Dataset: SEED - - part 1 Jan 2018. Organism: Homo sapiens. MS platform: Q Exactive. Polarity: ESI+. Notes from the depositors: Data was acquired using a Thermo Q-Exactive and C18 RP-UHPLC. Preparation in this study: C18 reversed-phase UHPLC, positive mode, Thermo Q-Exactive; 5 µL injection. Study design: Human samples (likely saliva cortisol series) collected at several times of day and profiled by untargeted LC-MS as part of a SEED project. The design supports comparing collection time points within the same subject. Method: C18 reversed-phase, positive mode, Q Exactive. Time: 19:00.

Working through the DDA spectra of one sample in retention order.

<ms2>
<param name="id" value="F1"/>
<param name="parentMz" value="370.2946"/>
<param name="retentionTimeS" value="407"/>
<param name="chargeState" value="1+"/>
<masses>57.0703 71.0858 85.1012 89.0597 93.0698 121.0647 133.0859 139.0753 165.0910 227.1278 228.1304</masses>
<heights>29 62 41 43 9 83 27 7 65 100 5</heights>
<ann>"C4H9+" "C5H11+" "C6H13+" "" "C7H9+" "C8H9O+" "" "C8H11O2+" "C10H13O2+" "C12H19O4+" ""</ann>
</ms2>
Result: Ion C21H40NO4+, likely [M+NH4]+ of C21H36O4; structure open. Likely class: Phenol ethers.
Candidates for C21H36O4 [M+NH4]+, with the chance of each: CCCCCCC(C)(C)c1ccc(OCCOCCOCCO)cc1 (0.29) | other (0.71)

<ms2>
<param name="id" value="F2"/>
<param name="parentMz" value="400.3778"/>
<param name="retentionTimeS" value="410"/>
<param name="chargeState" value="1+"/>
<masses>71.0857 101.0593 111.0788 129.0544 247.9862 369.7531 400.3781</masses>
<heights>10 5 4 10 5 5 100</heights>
<ann>"C5H11+" "C5H9O2+" "" "C6H9O3+" "" "" "C24H50NO3+ precursor"</ann>
</ms2>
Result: Composition C24H50NO3+; not identified further.

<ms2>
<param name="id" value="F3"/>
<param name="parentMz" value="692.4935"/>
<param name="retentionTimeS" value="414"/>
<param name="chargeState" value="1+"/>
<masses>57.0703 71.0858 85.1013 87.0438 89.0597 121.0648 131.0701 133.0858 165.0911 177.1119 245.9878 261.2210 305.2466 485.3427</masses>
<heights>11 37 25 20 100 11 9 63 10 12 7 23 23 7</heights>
<ann>"C4H9+" "C5H11+" "C6H13+" "C4H7O2+" "C4H9O2+" "C8H9O+" "C6H11O3+" "C6H13O3+" "C10H13O2+" "C8H17O4+" "" "C18H29O+" "C20H33O2+" ""</ann>
</ms2>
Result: Ion C36H70NO11+, likely [M+NH4]+ of C36H66O11; structure open. Likely class: Phenol ethers.
Candidates for C36H66O11 [M+NH4]+, with the chance of each: CCCCCCCCCCc1ccc(OCCOCCOCCOCCOCCOCCOCCOCCOCCOCCO)cc1 (in silico) (0.11) | CCCCCCCCCCc1ccccc1OCCOCCOCCOCCOCCOCCOCCOCCOCCOCCO (0.07) | other (0.82)

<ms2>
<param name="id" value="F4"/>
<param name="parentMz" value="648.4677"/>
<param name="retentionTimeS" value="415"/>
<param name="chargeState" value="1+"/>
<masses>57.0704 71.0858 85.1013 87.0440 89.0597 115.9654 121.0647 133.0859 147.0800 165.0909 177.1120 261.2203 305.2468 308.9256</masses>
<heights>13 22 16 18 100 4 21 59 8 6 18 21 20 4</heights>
<ann>"C4H9+" "C5H11+" "C6H13+" "C4H7O2+" "" "" "C8H9O+" "" "C10H11O+" "C10H13O2+" "" "C18H29O+" "C20H33O2+" ""</ann>
</ms2>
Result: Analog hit: Nonoxynol-9 | CCCCCCCCCc1ccc(OCCOCCOCCOCCOCCOCCOCCOCCOCCO)cc1 | [M+NH4]+ | delta +14.0157 | +CH2. Ion C34H66NO10+, neutral C34H62O10. Most simply one more CH2 (methylated form or homolog), position undetermined. The formula is firmer than the structure.

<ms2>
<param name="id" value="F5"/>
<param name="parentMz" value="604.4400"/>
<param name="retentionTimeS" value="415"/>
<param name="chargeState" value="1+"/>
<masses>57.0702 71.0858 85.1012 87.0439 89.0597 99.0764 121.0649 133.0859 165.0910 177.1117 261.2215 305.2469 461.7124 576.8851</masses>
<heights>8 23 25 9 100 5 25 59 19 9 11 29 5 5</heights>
<ann>"C4H9+" "C5H11+" "C6H13+" "C4H7O2+" "" "" "C8H9O+" "" "C10H13O2+" "" "C18H29O+" "C20H33O2+" "" ""</ann>
</ms2>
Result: Level 3: related to the [M+NH4]+ ion of Nonoxynol-9, CCCCCCCCCc1ccc(OCCOCCOCCOCCOCCOCCOCCOCCOCCO)cc1, with -CH2O (-30.0106 Da). Ion C32H62NO9+, neutral C32H58O9. Treat the relationship as a lead only.

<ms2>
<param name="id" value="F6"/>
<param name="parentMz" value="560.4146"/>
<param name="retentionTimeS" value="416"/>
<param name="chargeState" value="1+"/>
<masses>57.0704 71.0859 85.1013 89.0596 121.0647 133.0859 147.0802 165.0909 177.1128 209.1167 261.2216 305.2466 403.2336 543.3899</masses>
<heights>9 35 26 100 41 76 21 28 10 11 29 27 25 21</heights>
<ann>"C4H9+" "C5H11+" "C6H13+" "" "C8H9O+" "" "C10H11O+" "C10H13O2+" "" "C12H17O3+" "C18H29O+" "C20H33O2+" "C20H35O8+" "C30H55O8+ loss of NH3"</ann>
</ms2>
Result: Ion C30H58NO8+, likely [M+NH4]+ of C30H54O8; structure open.

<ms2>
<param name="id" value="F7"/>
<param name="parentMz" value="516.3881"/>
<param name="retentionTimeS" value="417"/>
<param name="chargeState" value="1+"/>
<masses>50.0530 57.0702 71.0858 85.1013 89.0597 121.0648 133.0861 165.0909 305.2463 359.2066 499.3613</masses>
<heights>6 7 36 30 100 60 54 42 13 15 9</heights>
<ann>"" "C4H9+" "C5H11+" "C6H13+" "" "C8H9O+" "" "C10H13O2+" "" "C18H31O7+" "C28H51O7+ loss of NH3"</ann>
</ms2>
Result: Ion C28H54NO7+, likely [M+NH4]+ of C28H50O7; structure open.
Candidates for C28H50O7 [M+NH4]+, with the chance of each: CCCCCCCCCCc1ccc(OCCOCCOCCOCCOCCOCCO)cc1 (0.15) | other (0.85)

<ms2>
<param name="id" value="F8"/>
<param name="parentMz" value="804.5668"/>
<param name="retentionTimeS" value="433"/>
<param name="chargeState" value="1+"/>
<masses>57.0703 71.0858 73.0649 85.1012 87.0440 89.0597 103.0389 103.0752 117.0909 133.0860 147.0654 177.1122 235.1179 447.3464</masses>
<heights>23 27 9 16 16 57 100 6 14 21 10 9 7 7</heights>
<ann>"C4H9+" "C5H11+" "C4H9O+" "C6H13+" "C4H7O2+" "C4H9O2+" "C4H7O3+" "C5H11O2+" "C6H13O2+" "C6H13O3+" "C6H11O4+" "C8H17O4+" "C10H19O6+" ""</ann>
</ms2>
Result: Ion C39H82NO15+, likely [M+NH4]+ of C39H78O15; structure open. Likely class: Carboxylic acids and derivatives.
Candidates for C39H78O15 [M+NH4]+, with the chance of each: CCCCCCCCCCCCCOCCOCCOCCOCCOCCOCCOCCOCCOCCOCCOCCOCCOCC(=O)O (0.44) | CCCCCCCCCCCCCOC(=O)COCCOCCOCCOCCOCCOCCOCCOCCOCCOCCOCCOCCO (in silico) (0.03) | CCCCCCCCCCCCOCCOCCOCCOCCOCCOCCOCCOCCOCCOCCOCCOCCOCC(=O)OC (0.03) | other (0.50)

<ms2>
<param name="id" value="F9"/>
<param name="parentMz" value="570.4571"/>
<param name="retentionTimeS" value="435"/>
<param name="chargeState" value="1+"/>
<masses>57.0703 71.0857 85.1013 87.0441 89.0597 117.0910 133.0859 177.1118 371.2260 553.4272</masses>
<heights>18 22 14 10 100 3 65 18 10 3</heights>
<ann>"C4H9+" "C5H11+" "C6H13+" "C4H7O2+" "C4H9O2+" "" "C6H13O3+" "C8H17O4+" "C16H35O9+" ""</ann>
</ms2>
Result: Ion C29H64NO9+, likely [M+NH4]+ of C29H60O9; structure open. Likely class: Organooxygen compounds.
Candidates for C29H60O9 [M+NH4]+, with the chance of each: CCCCCCCCCCCC(C)OCCOCCOCCOCCOCCOCCOCCOCCO (0.26) | CCCCCCCCCCCCCOCCOCCOCCOCCOCCOCCOCCOCCO (0.14) | CCCCCCCCCCC(CC)OCCOCCOCCOCCOCCOCCOCCOCCO (in silico) (0.04) | CCCCCCC(CCCCCC)OCCOCCOCCOCCOCCOCCOCCOCCO (in silico) (0.03) | other (0.53)

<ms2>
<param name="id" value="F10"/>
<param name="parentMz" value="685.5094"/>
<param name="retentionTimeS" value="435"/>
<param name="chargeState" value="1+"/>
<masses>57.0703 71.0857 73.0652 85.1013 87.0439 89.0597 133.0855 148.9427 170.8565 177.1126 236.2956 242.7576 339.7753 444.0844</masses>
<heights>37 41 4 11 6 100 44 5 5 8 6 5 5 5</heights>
<ann>"C4H9+" "C5H11+" "C4H9O+" "C6H13+" "C4H7O2+" "C4H9O2+" "C6H13O3+" "" "" "C8H17O4+" "" "" "" ""</ann>
</ms2>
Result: Ion C35H73O12+, likely [M+H]+ of C35H72O12; structure open. Likely class: Organooxygen compounds.
Candidates for C35H72O12 [M+H]+, with the chance of each: CCCCCCCCCCCCCOCCOCCOCCOCCOCCOCCOCCOCCOCCOCCOCCO (0.30) | CC(C)CCCCCCCCCCOCCOCCOCCOCCOCCOCCOCCOCCOCCOCCOCCO (0.09) | CCCCCCC(C)CCCCCOCCOCCOCCOCCOCCOCCOCCOCCOCCOCCOCCO (in silico) (0.03) | other (0.58)

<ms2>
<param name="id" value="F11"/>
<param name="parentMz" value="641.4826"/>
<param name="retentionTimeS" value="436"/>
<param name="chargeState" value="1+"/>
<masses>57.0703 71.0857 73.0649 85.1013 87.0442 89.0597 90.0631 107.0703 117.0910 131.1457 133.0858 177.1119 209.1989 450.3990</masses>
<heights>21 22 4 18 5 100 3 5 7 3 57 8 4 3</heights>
<ann>"C4H9+" "C5H11+" "" "C6H13+" "C4H7O2+" "C4H9O2+" "" "C4H11O3+" "C6H13O2+" "" "C6H13O3+" "C8H17O4+" "" ""</ann>
</ms2>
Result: Ion C33H69O11+, likely [M+H]+ of C33H68O11; structure open. Likely class: Organooxygen compounds.
Candidates for C33H68O11 [M+H]+, with the chance of each: C13-Alcohol-10-ethoxylate, CCCCCCCCCCCCCOCCOCCOCCOCCOCCOCCOCCOCCOCCOCCO (0.30) | CC(C)CCCCCCCCCCOCCOCCOCCOCCOCCOCCOCCOCCOCCOCCO (0.07) | other (0.63)

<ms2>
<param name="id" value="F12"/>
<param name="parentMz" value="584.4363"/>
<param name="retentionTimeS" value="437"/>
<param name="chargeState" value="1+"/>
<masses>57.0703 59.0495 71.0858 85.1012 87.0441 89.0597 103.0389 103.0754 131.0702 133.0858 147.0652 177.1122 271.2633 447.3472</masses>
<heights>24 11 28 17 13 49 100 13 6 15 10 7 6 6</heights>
<ann>"C4H9+" "C3H7O+" "C5H11+" "C6H13+" "C4H7O2+" "C4H9O2+" "C4H7O3+" "C5H11O2+" "C6H11O3+" "C6H13O3+" "C6H11O4+" "C8H17O4+" "C17H35O2+" ""</ann>
</ms2>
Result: Ion C29H62NO10+, likely [M+NH4]+ of C29H58O10; structure open. Likely class: Carboxylic acids and derivatives.
Candidates for C29H58O10 [M+NH4]+, with the chance of each: CCCCCCCCCCCCCOCCOCCOCCOCCOCCOCCOCCOCC(=O)O (0.50) | other (0.50)

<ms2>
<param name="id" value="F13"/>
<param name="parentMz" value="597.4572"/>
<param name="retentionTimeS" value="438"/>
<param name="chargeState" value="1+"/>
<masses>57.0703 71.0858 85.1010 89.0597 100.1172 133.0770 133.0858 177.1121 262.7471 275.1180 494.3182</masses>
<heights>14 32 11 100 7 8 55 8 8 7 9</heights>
<ann>"C4H9+" "C5H11+" "C6H13+" "C4H9O2+" "" "" "C6H13O3+" "C8H17O4+" "" "" ""</ann>
</ms2>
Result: Ion C31H65O10+, likely [M+H]+ of C31H64O10; structure open. Likely class: Organooxygen compounds.
Candidates for C31H64O10 [M+H]+, with the chance of each: CCCCCCCCCCCCCOCCOCCOCCOCCOCCOCCOCCOCCOCCO (0.29) | CC(C)CCCCCCCCCCOCCOCCOCCOCCOCCOCCOCCOCCOCCO (0.06) | CCCCCCCCCCC(C)COCCOCCOCCOCCOCCOCCOCCOCCOCCO (0.03) | other (0.62)

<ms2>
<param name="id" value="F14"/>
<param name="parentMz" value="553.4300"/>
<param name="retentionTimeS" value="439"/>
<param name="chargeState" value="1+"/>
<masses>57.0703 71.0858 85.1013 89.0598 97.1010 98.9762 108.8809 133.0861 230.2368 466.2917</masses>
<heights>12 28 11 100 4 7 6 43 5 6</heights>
<ann>"C4H9+" "C5H11+" "C6H13+" "C4H9O2+" "C7H13+" "" "" "C6H13O3+" "" ""</ann>
</ms2>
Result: Ion C29H61O9+, likely [M+H]+ of C29H60O9; structure open. Likely class: Organooxygen compounds.
Candidates for C29H60O9 [M+H]+, with the chance of each: CCCCCCCCCCCCCOCCOCCOCCOCCOCCOCCOCCOCCO (0.27) | CCCCCCC(C)CCCCCOCCOCCOCCOCCOCCOCCOCCOCCO (in silico) (0.03) | other (0.70)

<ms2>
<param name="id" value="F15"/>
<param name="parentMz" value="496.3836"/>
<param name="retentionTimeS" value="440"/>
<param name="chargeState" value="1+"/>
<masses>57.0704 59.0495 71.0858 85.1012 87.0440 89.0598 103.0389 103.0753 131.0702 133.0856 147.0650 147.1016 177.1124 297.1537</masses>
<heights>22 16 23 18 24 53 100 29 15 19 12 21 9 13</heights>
<ann>"C4H9+" "C3H7O+" "C5H11+" "C6H13+" "C4H7O2+" "C4H9O2+" "C4H7O3+" "C5H11O2+" "C6H11O3+" "C6H13O3+" "C6H11O4+" "C7H15O3+" "C8H17O4+" "C12H25O8+"</ann>
</ms2>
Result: Ion C25H54NO8+, likely [M+NH4]+ of C25H50O8; structure open. Likely class: Carboxylic acids and derivatives.
Candidates for C25H50O8 [M+NH4]+, with the chance of each: CCCCCCCCCCCCCOCCOCCOCCOCCOCCOCC(=O)O (0.09) | CCCCCCCCCCCCCOC(=O)COCCOCCOCCOCCOCCO (in silico) (0.03) | other (0.88)

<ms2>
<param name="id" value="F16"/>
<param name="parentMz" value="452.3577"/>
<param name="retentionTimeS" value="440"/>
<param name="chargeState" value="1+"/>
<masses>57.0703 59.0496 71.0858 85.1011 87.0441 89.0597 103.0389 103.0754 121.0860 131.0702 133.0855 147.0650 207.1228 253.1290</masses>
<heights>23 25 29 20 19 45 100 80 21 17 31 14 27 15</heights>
<ann>"C4H9+" "C3H7O+" "C5H11+" "C6H13+" "C4H7O2+" "C4H9O2+" "C4H7O3+" "C5H11O2+" "C5H13O3+" "C6H11O3+" "C6H13O3+" "C6H11O4+" "C9H19O5+" "C10H21O7+"</ann>
</ms2>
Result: Ion C23H50NO7+, likely [M+NH4]+ of C23H46O7; structure open. Likely class: Carboxylic acids and derivatives.
Candidates for C23H46O7 [M+NH4]+, with the chance of each: CCCCCCCCCCCCCOCCOCCOCCOCCOCC(=O)O (0.30) | CCCCCCCCCCCCCOC(=O)COCCOCCOCCOCCO (0.18) | other (0.52)

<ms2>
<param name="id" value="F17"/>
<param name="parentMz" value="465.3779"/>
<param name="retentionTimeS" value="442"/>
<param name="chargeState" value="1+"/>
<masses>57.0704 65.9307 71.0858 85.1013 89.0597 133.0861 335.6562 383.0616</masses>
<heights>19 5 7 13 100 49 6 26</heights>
<ann>"C4H9+" "" "C5H11+" "C6H13+" "" "" "" ""</ann>
</ms2>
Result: Ion C25H53O7+, likely [M+H]+ of C25H52O7; structure open. Likely class: Organooxygen compounds.
Candidates for C25H52O7 [M+H]+, with the chance of each: CCCCCCCCCCCCCOCCOCCOCCOCCOCCOCCO (0.30) | CC(C)CCCCCCCCCCOCCOCCOCCOCCOCCOCCO (0.12) | other (0.58)

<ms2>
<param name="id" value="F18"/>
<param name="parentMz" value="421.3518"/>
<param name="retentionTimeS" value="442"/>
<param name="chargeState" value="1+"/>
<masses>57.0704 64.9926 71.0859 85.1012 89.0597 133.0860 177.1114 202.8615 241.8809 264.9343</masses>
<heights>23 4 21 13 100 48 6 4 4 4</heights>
<ann>"C4H9+" "" "C5H11+" "C6H13+" "" "" "" "" "" ""</ann>
</ms2>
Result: Ion C23H49O6+, likely [M+H]+ of C23H48O6; structure open. Likely class: Organooxygen compounds.
Candidates for C23H48O6 [M+H]+, with the chance of each: 2-[2-[2-[2-(2-tridecoxyethoxy)ethoxy]ethoxy]ethoxy]ethanol, CCCCCCCCCCCCCOCCOCCOCCOCCOCCO (0.48) | other (0.52)

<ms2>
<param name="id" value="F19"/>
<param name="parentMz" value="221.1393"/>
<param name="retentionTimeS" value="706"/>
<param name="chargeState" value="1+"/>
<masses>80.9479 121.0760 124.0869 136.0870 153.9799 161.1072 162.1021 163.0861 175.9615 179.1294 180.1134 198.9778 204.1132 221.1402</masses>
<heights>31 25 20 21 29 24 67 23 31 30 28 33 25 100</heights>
<ann>"" "C7H9N2+" "C6H10N3+ loss of C5H7NO" "C7H10N3+ loss of C4H7NO" "" "C10H13N2+ loss of CH4N2O" "C9H12N3+ loss of C2H5NO" "C9H11N2O+ loss of C2H6N2" "" "C9H15N4+ loss of C2H2O" "C9H14N3O+ loss of C2H3N" "" "C11H14N3O+ loss of NH3" "C11H17N4O+ precursor"</ann>
</ms2>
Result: Composition C11H17N4O+; not identified further. Another ion of the same compound would help confirm this.

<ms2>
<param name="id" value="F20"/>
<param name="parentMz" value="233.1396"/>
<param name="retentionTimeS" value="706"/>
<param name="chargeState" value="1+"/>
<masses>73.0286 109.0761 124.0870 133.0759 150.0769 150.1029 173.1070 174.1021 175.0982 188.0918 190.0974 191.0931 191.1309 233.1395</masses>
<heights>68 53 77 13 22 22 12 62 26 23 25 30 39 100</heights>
<ann>"" "C6H9N2+" "C6H10N3+" "C8H9N2+" "" "C8H12N3+ loss of C4H5NO" "C11H13N2+ loss of CH4N2O" "C10H12N3+ loss of C2H5NO" "C9H11N4+ loss of C3H6O" "" "C10H12N3O+ loss of C2H5N" "C9H11N4O+ loss of C3H6" "" "C12H17N4O+ precursor"</ann>
</ms2>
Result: Composition C12H17N4O+; not identified further. Another ion of the same compound would help confirm this.

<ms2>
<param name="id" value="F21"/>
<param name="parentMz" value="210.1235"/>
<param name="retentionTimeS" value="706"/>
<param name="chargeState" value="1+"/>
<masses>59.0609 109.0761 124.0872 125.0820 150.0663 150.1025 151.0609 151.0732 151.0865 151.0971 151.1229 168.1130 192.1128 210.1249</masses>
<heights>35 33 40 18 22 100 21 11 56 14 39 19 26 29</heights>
<ann>"C2H7N2+" "C6H9N2+" "C6H10N3+ loss of C4H6O2" "" "C7H8N3O+ loss of C3H8O" "C8H12N3+ loss of C2H4O2" "" "C7H9N3O+•" "C8H11N2O+ loss of C2H5NO" "" "C9H15N2+ loss of CHNO2" "C8H14N3O+ loss of C2H2O" "C10H14N3O+ loss of H2O" "C10H16N3O2+ precursor"</ann>
</ms2>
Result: Ion formula probably C10H16N3O2+.

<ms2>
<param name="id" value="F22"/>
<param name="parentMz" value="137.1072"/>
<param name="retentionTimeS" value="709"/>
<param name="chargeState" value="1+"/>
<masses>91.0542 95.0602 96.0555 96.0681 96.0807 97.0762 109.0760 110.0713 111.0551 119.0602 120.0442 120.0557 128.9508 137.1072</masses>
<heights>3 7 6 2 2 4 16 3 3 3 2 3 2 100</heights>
<ann>"C7H7+ loss of CH6N2" "C5H7N2+ loss of C3H6" "" "" "C6H10N+ loss of C2H3N" "C5H9N2+ loss of C3H4" "C6H9N2+ loss of C2H4" "" "" "" "" "" "" "C8H13N2+ precursor"</ann>
</ms2>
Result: Composition C8H13N2+; not identified further.
Candidates for C8H12N2 [M+H]+, with the chance of each: 2-ethyl-3,5-dimethylpyrazine, CCc1ncc(C)nc1C (0.14) | 2,3,5,6-Tetramethylpyrazine, Cc1nc(C)c(C)nc1C (0.06) | 3-Ethyl-2,5-dimethylpyrazine, CCc1nc(C)cnc1C (0.06) | 2-Isopropyl-5-methylpyrazine, Cc1cnc(C(C)C)cn1 (0.04) | 5-Ethyl-2,3-dimethylpyrazine, CCc1cnc(C)c(C)n1 (0.03) | other (0.67)
